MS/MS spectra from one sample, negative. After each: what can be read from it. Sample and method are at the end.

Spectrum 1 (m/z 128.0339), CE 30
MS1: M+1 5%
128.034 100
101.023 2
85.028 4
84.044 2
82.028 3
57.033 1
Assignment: Composition C5H6NO3-; not identified further. (p = 0.92). It comes off at 7.5 min.

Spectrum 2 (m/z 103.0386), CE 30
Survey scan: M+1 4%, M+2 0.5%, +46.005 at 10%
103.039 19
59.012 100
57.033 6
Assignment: Composition C4H7O3-; not identified further. (p = 1.00). It comes off at 7.5 min.

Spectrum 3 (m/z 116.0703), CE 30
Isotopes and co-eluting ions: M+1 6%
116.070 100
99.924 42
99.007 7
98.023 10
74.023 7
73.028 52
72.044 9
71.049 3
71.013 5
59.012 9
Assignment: Likely formula C5H11NO2 ([M-H]-, ion C5H10NO2-). Class: Carboxylic acids and derivatives. (p = 0.98). It comes off at 7.5 min.
Chance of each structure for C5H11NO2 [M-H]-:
  VALINE, CC(C)C(N)C(=O)O 0.10
  none of these 0.90

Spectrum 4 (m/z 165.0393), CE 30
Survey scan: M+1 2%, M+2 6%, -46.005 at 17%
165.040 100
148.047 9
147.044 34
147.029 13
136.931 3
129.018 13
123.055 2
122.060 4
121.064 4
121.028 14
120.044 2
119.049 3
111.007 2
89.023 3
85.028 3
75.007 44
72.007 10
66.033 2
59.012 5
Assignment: Composition C5H9O6-; not identified further. Class: Organooxygen compounds. (p = 1.00). It comes off at 7.5 min.

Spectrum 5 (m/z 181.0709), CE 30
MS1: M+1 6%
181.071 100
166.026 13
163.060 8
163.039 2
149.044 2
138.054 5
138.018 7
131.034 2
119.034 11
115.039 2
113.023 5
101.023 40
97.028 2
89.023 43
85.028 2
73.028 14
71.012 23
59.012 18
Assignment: [M-H]- of C6H14O6. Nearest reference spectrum Mannitol, OCC(O)C(O)C(O)C(O)CO; the fit is partial, so an isomer is as likely. Class: Organooxygen compounds. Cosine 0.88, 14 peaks. It comes off at 7.5 min.

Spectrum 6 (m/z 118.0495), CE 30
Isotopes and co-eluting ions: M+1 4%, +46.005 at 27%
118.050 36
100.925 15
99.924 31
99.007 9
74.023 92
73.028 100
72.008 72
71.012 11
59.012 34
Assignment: Likely formula C4H9NO3 ([M-H]-, ion C4H8NO3-). (p = 0.91). It comes off at 7.5 min.
Chance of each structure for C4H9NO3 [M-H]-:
  threonine, CC(O)C(N)C(=O)O 0.45
  O-methylserine, COCC(N)C(=O)O 0.15
  1-nitrosobutane-2,3-diol, CC(O)C(O)CN=O 0.03
  none of these 0.37

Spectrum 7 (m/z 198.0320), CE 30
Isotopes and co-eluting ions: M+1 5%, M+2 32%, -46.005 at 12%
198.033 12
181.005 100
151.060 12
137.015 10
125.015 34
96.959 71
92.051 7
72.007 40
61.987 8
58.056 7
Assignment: Composition C9H9ClNO2-; not identified further. Class: Carboxylic acids and derivatives. (p = 1.00). It comes off at 7.6 min.

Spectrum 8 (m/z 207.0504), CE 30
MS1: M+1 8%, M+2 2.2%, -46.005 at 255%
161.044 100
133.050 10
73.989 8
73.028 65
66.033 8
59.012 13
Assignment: Composition C7H11O7-; not identified further. (p = 1.00). It comes off at 7.8 min.

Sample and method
Organism or sample type: Mus musculus
Mass spectrometer: Thermo Q Exactive Orbitrap
Treatment: unilateral ischemia-reperfusion (UIR)
Time: day 21 after surgery
Strain: C57BL/6
Method: negative mode
Material: kidney
Study: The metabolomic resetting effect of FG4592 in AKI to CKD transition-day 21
